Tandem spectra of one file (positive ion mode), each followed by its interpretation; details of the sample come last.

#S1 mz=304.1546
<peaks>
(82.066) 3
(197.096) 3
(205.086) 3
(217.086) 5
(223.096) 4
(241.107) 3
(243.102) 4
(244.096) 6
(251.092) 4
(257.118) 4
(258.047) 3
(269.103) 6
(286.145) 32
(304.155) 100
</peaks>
C17H22NO4+; most likely C17H21NO4 as [M+H]+. No structure assigned. Retention 3.0 min.
Fragment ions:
82.066 = C5H8N+
197.096 = C14H13O+
205.086 = C12H13O3+ (C5H9NO lost)
217.086 = C13H13O3+ (C4H9NO lost)
223.096 = C12H15O4+ (C5H7N lost)
243.102 = C15H15O3+ (C2H7NO lost)
257.118 = C16H17O3+ (CH5NO lost)
286.145 = C17H20NO3+ (H2O lost)
304.155 = precursor
Ranked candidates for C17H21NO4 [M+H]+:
Hydromorphinol, CN1CCC23c4c5ccc(O)c4OC2C(O)CCC3(O)C1C5: 0.46
nor-6-Oxycodol, COc1ccc2c3c1OC1C(O)CCC4(O)C(C2)NCCC314: 0.17
COc1ccc2c(c1O)C13CCNC(C2)C1(O)CCC(=O)C3: 0.06
not listed: 0.31

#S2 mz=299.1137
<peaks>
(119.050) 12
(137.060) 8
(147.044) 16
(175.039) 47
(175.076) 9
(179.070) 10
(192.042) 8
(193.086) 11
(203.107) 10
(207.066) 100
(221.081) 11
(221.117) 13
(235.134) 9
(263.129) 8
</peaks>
C14H19O7+; most likely C14H18O7 as [M+H]+. No structure assigned. Retention 3.4 min.
Fragment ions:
119.050 = C8H7O+
137.060 = C8H9O2+
147.044 = C9H7O2+
175.076 = C11H11O2+
179.070 = C10H11O3+
193.086 = C11H13O3+
203.107 = C13H15O2+ (CH4O5 lost)
207.066 = C11H11O4+ (C3H8O3 lost)
221.081 = C12H13O4+ (C2H6O3 lost)
Ranked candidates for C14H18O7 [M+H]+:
COc1cc(C=CC(=O)OC(CO)CO)cc(OC)c1O: 0.09
COc1cc(C=CC(=O)OCC(O)CO)cc(OC)c1O (in silico): 0.03
not listed: 0.88

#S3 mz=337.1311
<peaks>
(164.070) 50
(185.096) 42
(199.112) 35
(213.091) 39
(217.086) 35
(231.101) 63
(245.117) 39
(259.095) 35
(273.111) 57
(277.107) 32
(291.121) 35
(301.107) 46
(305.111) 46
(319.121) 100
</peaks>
No annotation. Retention 3.2 min.

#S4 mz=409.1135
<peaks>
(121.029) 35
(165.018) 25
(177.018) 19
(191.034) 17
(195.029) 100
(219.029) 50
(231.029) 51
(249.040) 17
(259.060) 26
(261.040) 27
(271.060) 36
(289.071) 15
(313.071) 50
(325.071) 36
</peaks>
Neutral formula C19H20O10 ([M+H]+); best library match 1,5-anhydro-1-[2,4,6-trihydroxy-3-(4-hydroxybenzoyl)phenyl]-d-glucitol, SMILES O=C(c1ccc(O)cc1)c1c(O)cc(O)c(C2OC(CO)C(O)C(O)C2O)c1O. Retention 2.8 min.
Fragment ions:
121.029 = C7H5O2+
165.018 = C8H5O4+
177.018 = C9H5O4+
191.034 = C10H7O4+
195.029 = C9H7O5+
219.029 = C11H7O5+
231.029 = C12H7O5+
249.040 = C12H9O6+
259.060 = C14H11O5+
261.040 = C13H9O6+
271.060 = C15H11O5+
289.071 = C15H13O6+
313.071 = C17H13O6+ (C2H8O4 lost)
325.071 = C18H13O6+ (CH8O4 lost)

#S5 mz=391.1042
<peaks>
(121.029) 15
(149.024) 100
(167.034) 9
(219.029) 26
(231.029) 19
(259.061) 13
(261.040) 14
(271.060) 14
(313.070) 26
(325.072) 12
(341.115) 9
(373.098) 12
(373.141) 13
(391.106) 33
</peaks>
The ion is C19H19O9+. Retention 2.8 min.
Fragment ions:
121.029 = C7H5O2+
149.024 = C8H5O3+
167.034 = C8H7O4+
219.029 = C11H7O5+
231.029 = C12H7O5+
259.061 = C14H11O5+
261.040 = C13H9O6+
271.060 = C15H11O5+
325.072 = C18H13O6+ (CH6O3 lost)
391.106 = precursor

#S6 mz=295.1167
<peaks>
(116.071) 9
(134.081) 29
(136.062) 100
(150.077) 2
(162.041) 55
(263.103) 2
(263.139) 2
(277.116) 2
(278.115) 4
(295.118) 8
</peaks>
C11H15N6O4+; most likely C11H14N6O4 as [M+H]+. No structure assigned. Retention 2.8 min.
Fragment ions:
116.071 = C5H10NO2+
134.081 = C5H12NO3+
136.062 = C5H6N5+
162.041 = C6H4N5O+
295.118 = precursor
Ranked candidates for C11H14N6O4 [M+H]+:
COC(=O)C(NC(=O)Nc1ncnc2nc[nH]c12)C(C)O (in silico): 0.21
not listed: 0.79

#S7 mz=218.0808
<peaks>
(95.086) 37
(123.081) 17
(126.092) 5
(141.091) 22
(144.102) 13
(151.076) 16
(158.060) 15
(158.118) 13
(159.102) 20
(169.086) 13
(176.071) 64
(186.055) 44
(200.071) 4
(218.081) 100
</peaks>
Precursor ion composition C12H12NO3+; no structure assigned. Retention 3.0 min.
Fragment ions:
151.076 = C9H11O2+ (C3HNO lost)
158.060 = C10H8NO+ (C2H4O2 lost)
176.071 = C10H10NO2+ (C2H2O lost)
186.055 = C11H8NO2+ (CH4O lost)
200.071 = C12H10NO2+ (H2O lost)
218.081 = precursor

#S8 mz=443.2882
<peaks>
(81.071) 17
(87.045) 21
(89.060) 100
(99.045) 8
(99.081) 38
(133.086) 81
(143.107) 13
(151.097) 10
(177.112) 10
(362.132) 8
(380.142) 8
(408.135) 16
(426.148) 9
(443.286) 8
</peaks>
C20H43O10+; most likely C20H42O10 as [M+H]+. No structure assigned. Class: Organooxygen compounds. Retention 3.4 min.
Fragment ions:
81.071 = C6H9+
87.045 = C4H7O2+
89.060 = C4H9O2+
99.045 = C5H7O2+
99.081 = C6H11O+
133.086 = C6H13O3+
143.107 = C8H15O2+
151.097 = C6H15O4+
177.112 = C8H17O4+
443.286 = precursor
Ranked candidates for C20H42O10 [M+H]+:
CCC(CO)(COCCOCCOCCO)COCCOCCOCCOCCO (in silico): 0.08
CCC(COCCOCCO)(COCCOCCO)COCCOCCOCCO: 0.07
CCC(O)COCCOCCOCCOCCOCCOCCOCCOCCO: 0.04
OCCOCCOCCOCCOCCCCC(O)COCCOCCOCCO (in silico): 0.03
not listed: 0.78

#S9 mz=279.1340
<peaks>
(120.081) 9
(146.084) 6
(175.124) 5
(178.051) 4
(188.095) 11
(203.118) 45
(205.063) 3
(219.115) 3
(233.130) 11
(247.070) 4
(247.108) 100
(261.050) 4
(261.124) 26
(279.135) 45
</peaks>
The ion is C14H19N2O4+. Retention 2.8 min.
Fragment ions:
120.081 = C8H10N+
175.124 = C11H15N2+
188.095 = C11H12N2O+•
203.118 = C12H15N2O+ (C2H4O3 lost)
233.130 = C13H17N2O2+ (CH2O2 lost)
247.108 = C13H15N2O3+ (CH4O lost)
261.124 = C14H17N2O3+ (H2O lost)
279.135 = precursor

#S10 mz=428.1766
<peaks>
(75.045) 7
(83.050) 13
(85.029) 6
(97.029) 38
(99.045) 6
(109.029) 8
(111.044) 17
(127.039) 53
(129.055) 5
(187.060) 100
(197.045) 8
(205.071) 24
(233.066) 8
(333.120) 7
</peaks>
C16H30NO12+; most likely C16H26O12 as [M+NH4]+. No structure assigned. Retention 1.0 min.
Fragment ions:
75.045 = C3H7O2+
83.050 = C5H7O+
85.029 = C4H5O2+
97.029 = C5H5O2+
99.045 = C5H7O2+
109.029 = C6H5O2+
111.044 = C6H7O2+
127.039 = C6H7O3+
129.055 = C6H9O3+
187.060 = C8H11O5+
197.045 = C9H9O5+
205.071 = C8H13O6+
233.066 = C9H13O7+
333.120 = C14H21O9+ (C2H9NO3 lost)

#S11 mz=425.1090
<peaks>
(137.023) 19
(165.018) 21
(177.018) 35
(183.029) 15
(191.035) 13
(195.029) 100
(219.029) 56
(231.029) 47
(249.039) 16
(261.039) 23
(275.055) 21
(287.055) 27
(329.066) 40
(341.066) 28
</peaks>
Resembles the [M+H]+ spectrum of 2-(3,4-dihydroxyphenyl)-5,7-dihydroxy-6-[3,4,5-trihydroxy-6-(hydroxymethyl)oxan-2-yl]-2,3-dihydrochromen-4-one (O=C1CC(c2ccc(O)c(O)c2)Oc2cc(O)c(C3OC(CO)C(O)C(O)C3O)c(O)c21, m/z 451.1235); the precursor differs by -C2H2. Likely C19H20O11, observed as [M+H]+. Most simply C2H2 fewer, position undetermined. The scaffold is a hypothesis. Retention 2.4 min.
Fragment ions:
137.023 = C7H5O3+
165.018 = C8H5O4+
177.018 = C9H5O4+
183.029 = C8H7O5+
191.035 = C10H7O4+
195.029 = C9H7O5+
219.029 = C11H7O5+
231.029 = C12H7O5+
249.039 = C12H9O6+
261.039 = C13H9O6+
275.055 = C14H11O6+
287.055 = C15H11O6+
329.066 = C17H13O7+ (C2H8O4 lost)
341.066 = C18H13O7+ (CH8O4 lost)

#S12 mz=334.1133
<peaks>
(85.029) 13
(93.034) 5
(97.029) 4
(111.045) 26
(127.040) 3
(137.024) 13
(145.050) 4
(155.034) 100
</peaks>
The ion is C13H20NO9+. Retention 1.8 min.
Fragment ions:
85.029 = C4H5O2+
93.034 = C6H5O+
111.045 = C6H7O2+
137.024 = C7H5O3+
155.034 = C7H7O4+

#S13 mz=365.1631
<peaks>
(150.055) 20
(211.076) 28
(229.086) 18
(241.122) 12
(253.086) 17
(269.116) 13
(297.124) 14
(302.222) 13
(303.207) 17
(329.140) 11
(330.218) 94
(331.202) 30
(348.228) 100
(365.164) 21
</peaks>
Unknown. Retention 3.1 min.

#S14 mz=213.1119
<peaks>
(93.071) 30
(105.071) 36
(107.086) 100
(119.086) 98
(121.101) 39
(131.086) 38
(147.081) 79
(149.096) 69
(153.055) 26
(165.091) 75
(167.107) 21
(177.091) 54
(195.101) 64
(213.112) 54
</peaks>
C11H17O4+; most likely C11H16O4 as [M+H]+. No structure assigned. Retention 2.6 min.
Fragment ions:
93.071 = C7H9+
105.071 = C8H9+
107.086 = C8H11+
119.086 = C9H11+ (C2H6O4 lost)
121.101 = C9H13+ (C2H4O4 lost)
131.086 = C10H11+ (CH6O4 lost)
147.081 = C10H11O+ (CH6O3 lost)
149.096 = C10H13O+ (CH2O2 + H2O lost)
153.055 = C8H9O3+ (C3H8O lost)
165.091 = C10H13O2+ (CH4O2 lost)
167.107 = C10H15O2+ (CH2O2 lost)
177.091 = C11H13O2+ (2 H2O lost)
195.101 = C11H15O3+ (H2O lost)
213.112 = precursor

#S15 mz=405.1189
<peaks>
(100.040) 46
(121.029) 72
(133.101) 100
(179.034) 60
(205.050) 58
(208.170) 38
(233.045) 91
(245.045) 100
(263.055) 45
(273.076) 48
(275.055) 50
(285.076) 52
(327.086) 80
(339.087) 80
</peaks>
The ion is C20H21O9+. Retention 3.0 min.
Fragment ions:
121.029 = C7H5O2+
133.101 = C10H13+
179.034 = C9H7O4+
205.050 = C11H9O4+
233.045 = C12H9O5+
245.045 = C13H9O5+
263.055 = C13H11O6+
273.076 = C15H13O5+
275.055 = C14H11O6+
285.076 = C16H13O5+
327.086 = C18H15O6+ (C2H6O3 lost)
339.087 = C19H15O6+ (CH6O3 lost)

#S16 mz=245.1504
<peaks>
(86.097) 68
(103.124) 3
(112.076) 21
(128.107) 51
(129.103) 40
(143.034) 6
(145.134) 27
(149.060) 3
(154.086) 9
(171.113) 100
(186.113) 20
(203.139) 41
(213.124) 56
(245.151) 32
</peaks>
C11H21N2O4+; most likely C11H20N2O4 as [M+H]+. No structure assigned. Class: Carboxylic acids and derivatives. Retention 2.6 min.
Fragment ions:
86.097 = C5H12N+
112.076 = C6H10NO+
128.107 = C7H14NO+
129.103 = C6H13N2O+
143.034 = C6H7O4+
145.134 = C7H17N2O+
154.086 = C8H12NO2+ (C3H9NO2 lost)
171.113 = C8H15N2O2+ (C3H6O2 lost)
186.113 = C9H16NO3+ (C2H5NO lost)
203.139 = C9H19N2O3+ (C2H2O lost)
213.124 = C10H17N2O3+ (CH4O lost)
245.151 = precursor
Ranked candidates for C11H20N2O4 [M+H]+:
COC(=O)CC(=O)NCCCCCNC(C)=O (in silico): 0.07
CC(=O)NCCCCCNC(=O)CCC(=O)O (in silico): 0.03
not listed: 0.90

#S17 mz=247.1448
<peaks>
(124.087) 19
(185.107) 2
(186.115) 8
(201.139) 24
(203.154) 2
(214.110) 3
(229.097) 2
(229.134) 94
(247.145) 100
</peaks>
The ion is C14H19N2O2+. Retention 2.8 min.
Fragment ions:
201.139 = C13H17N2+ (CH2O2 lost)
229.134 = C14H17N2O+ (H2O lost)
247.145 = precursor

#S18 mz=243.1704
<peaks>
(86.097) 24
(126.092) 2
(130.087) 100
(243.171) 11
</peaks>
C12H23N2O3+; most likely C12H22N2O3 as [M+H]+. No structure assigned. Retention 2.8 min.
Fragment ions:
86.097 = C5H12N+
130.087 = C6H12NO2+
243.171 = precursor

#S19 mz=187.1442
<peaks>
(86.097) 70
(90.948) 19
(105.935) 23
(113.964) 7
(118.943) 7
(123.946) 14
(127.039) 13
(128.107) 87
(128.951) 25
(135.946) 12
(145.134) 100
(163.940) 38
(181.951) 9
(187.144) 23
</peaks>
[M+H]+ of C9H18N2O2: N-(5-acetamidopentyl)acetamide, CC(=O)NCCCCCNC(C)=O. Class: Carboxylic acids and derivatives. Retention 2.0 min.
Fragment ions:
86.097 = C5H12N+
128.107 = C7H14NO+ (C2H5NO lost)
145.134 = C7H17N2O+ (C2H2O lost)
187.144 = precursor
Ranked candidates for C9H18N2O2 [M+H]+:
N-(5-acetamidopentyl)acetamide, CC(=O)NCCCCCNC(C)=O: 0.92
not listed: 0.08

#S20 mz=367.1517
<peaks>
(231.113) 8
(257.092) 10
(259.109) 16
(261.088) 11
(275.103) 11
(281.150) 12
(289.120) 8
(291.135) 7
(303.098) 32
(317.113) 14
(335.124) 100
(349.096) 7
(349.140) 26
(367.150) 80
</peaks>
C17H23N2O7+; most likely C17H22N2O7 as [M+H]+. No structure assigned. Retention 2.6 min.
Fragment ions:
231.113 = C13H15N2O2+
257.092 = C14H13N2O3+
259.109 = C14H15N2O3+
261.088 = C13H13N2O4+
275.103 = C14H15N2O4+ (C3H8O3 lost)
281.150 = C14H21N2O4+ (C3H2O3 lost)
289.120 = C15H17N2O4+ (C2H6O3 lost)
291.135 = C15H19N2O4+ (C2H4O3 lost)
303.098 = C15H15N2O5+ (C2H8O2 lost)
317.113 = C16H17N2O5+ (CH6O2 lost)
335.124 = C16H19N2O6+ (CH4O lost)
349.140 = C17H21N2O6+ (H2O lost)
367.150 = precursor

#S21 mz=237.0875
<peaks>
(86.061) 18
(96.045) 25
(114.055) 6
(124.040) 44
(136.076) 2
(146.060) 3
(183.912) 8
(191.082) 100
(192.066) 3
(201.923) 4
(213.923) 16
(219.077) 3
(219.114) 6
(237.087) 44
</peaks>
C11H13N2O4+; most likely C11H12N2O4 as [M+H]+. No structure assigned. Retention 1.2 min.
Fragment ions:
86.061 = C4H8NO+
96.045 = C5H6NO+
114.055 = C5H8NO2+
124.040 = C6H6NO2+
191.082 = C10H11N2O2+ (CH2O2 lost)
237.087 = precursor
Ranked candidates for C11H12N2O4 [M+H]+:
O=C(O)C1CC(O)CN1C(=O)c1ccccn1: 0.11
not listed: 0.89

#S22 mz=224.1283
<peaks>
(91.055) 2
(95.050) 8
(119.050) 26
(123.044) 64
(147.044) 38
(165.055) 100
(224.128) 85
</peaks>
The ion is C12H18NO3+. Retention 0.9 min.
Fragment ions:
95.050 = C6H7O+
119.050 = C8H7O+
123.044 = C7H7O2+
147.044 = C9H7O2+ (C3H11NO lost)
165.055 = C9H9O3+ (C3H9N lost)
224.128 = precursor

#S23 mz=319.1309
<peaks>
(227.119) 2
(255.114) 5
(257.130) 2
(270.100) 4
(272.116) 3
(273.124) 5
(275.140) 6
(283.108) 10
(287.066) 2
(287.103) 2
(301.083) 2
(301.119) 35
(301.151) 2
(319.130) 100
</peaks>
Unassigned. Retention 2.7 min.

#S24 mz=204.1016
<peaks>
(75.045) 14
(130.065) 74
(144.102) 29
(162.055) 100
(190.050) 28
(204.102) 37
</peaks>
The ion is C12H14NO2+. Retention 3.3 min.
Fragment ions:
75.045 = C3H7O2+
130.065 = C9H8N+ (C3H6O2 lost)
162.055 = C9H8NO2+ (C3H6 lost)
204.102 = precursor

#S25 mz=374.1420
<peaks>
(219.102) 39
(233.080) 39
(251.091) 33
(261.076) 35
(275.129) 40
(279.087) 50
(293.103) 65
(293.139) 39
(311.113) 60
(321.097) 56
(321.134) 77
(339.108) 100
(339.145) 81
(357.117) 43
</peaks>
The ion is C14H25NNaO9+. Another ion of the same compound would help confirm this. Retention 3.2 min.
Fragment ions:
219.102 = C13H15O3+
279.087 = C14H15O6+ (H10NNaO3 lost)
357.117 = C14H22NaO9+ (NH3 lost)

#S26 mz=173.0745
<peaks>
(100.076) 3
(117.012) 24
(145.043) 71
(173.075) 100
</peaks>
C7H13N2OS+; most likely C7H12N2OS as [M+H]+. No structure assigned. Retention 1.5 min.
Fragment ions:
117.012 = C3H5N2OS+ (C4H8 lost)
145.043 = C5H9N2OS+ (C2H4 lost)
173.075 = precursor
Ranked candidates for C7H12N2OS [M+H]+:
3-ethyl-2-ethylimino-1,3-thiazolidin-4-one, CCN=C1SCC(=O)N1CC: 0.13
1,3-diethyl-2-sulfanylideneimidazolidin-4-one, CCN1CC(=O)N(CC)C1=S: 0.09
not listed: 0.78

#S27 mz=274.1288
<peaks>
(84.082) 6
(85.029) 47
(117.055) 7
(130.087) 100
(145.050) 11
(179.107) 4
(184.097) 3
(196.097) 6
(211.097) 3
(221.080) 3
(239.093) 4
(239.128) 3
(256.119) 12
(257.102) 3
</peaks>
Ion formula probably C12H20NO6+. Retention 2.9 min.
Fragment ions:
84.082 = C5H10N+
85.029 = C4H5O2+
117.055 = C5H9O3+
130.087 = C6H12NO2+
145.050 = C6H9O4+
179.107 = C11H15O2+ (CH5NO4 lost)
196.097 = C10H14NO3+ (C2H6O3 lost)
239.093 = C12H15O5+ (H2O + NH3 lost)
256.119 = C12H18NO5+ (H2O lost)

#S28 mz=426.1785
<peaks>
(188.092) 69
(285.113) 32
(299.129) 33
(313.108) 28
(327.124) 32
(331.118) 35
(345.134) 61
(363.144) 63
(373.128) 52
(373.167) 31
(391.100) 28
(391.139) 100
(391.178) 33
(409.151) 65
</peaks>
The ion is C20H28NO9+. Retention 3.5 min.
Fragment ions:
188.092 = C8H14NO4+
285.113 = C17H17O4+
299.129 = C18H19O4+
313.108 = C18H17O5+
327.124 = C19H19O5+ (CH9NO4 lost)
331.118 = C18H19O6+ (C2H9NO3 lost)
345.134 = C19H21O6+ (CH7NO3 lost)
363.144 = C19H23O7+ (CH5NO2 lost)
373.128 = C20H21O7+ (2 H2O + NH3 lost)
391.139 = C20H23O8+ (H2O + NH3 lost)
409.151 = C20H25O9+ (NH3 lost)

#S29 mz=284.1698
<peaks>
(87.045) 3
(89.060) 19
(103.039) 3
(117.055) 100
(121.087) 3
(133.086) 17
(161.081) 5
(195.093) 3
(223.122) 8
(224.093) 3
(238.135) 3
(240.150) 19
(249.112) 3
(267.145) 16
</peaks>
C11H26NO7+; most likely C11H22O7 as [M+NH4]+. No structure assigned. Class: Carboxylic acids and derivatives. Retention 2.9 min.
Fragment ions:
89.060 = C4H9O2+
117.055 = C5H9O3+
133.086 = C6H13O3+
267.145 = C11H23O7+ (NH3 lost)

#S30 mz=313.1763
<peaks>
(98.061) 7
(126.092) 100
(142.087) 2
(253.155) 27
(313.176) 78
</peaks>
Ion formula probably C15H25N2O5+. Retention 0.9 min.
Fragment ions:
98.061 = C5H8NO+
126.092 = C7H12NO+
253.155 = C13H21N2O3+ (C2H4O2 lost)
313.176 = precursor

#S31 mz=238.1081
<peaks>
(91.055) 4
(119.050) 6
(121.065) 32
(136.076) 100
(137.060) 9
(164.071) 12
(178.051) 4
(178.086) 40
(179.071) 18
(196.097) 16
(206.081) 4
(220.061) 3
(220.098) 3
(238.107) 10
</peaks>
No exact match. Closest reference: 3-hydroxypentanoyl tyrosine, CCC(O)CC(=O)NC(Cc1ccc(O)cc1)C(=O)O ([M+H]+ 282.1336), shifted by -44.0262 (-C2H4O). That gives C12H15NO4 ([M+H]+). The scaffold is a hypothesis. Retention 3.2 min.
Fragment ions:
91.055 = C7H7+
119.050 = C8H7O+
136.076 = C8H10NO+
137.060 = C8H9O2+
178.051 = C9H8NO3+ (C3H8O lost)
178.086 = C10H12NO2+ (C2H4O2 lost)
179.071 = C10H11O3+ (C2H5NO lost)
196.097 = C10H14NO3+ (C2H2O lost)
206.081 = C11H12NO3+ (CH4O lost)
238.107 = precursor

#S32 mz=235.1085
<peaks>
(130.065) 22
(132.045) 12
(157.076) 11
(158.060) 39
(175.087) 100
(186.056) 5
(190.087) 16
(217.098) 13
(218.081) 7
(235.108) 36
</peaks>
C12H15N2O3+; most likely C12H14N2O3 as [M+H]+. No structure assigned. Retention 2.4 min.
Fragment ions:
130.065 = C9H8N+
132.045 = C8H6NO+
157.076 = C10H9N2+ (C2H6O3 lost)
158.060 = C10H8NO+ (C2H7NO2 lost)
175.087 = C10H11N2O+ (C2H4O2 lost)
186.056 = C11H8NO2+ (CH7NO lost)
190.087 = C11H12NO2+ (CH3NO lost)
217.098 = C12H13N2O2+ (H2O lost)
218.081 = C12H12NO3+ (NH3 lost)
235.108 = precursor

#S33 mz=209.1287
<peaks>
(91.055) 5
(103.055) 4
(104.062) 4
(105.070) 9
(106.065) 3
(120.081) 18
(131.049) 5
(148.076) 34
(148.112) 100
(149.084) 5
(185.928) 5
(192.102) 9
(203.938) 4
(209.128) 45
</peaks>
The ion is C11H17N2O2+. Retention 1.9 min.
Fragment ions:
91.055 = C7H7+
105.070 = C8H9+
120.081 = C8H10N+ (C3H7NO2 lost)
131.049 = C9H7O+ (C2H10N2O lost)
148.076 = C9H10NO+ (C2H7NO lost)
148.112 = C10H14N+ (CH3NO2 lost)
192.102 = C11H14NO2+ (NH3 lost)
209.128 = precursor

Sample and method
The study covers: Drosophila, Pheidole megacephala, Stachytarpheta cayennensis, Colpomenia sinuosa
Acquired on: Q Exactive
Latitude and longitude as deposited: 21.63 N, 158.05 W
Method: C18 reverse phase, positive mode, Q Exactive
Extract: methanol (100%)
Material: seawater dissolved organic matter
Data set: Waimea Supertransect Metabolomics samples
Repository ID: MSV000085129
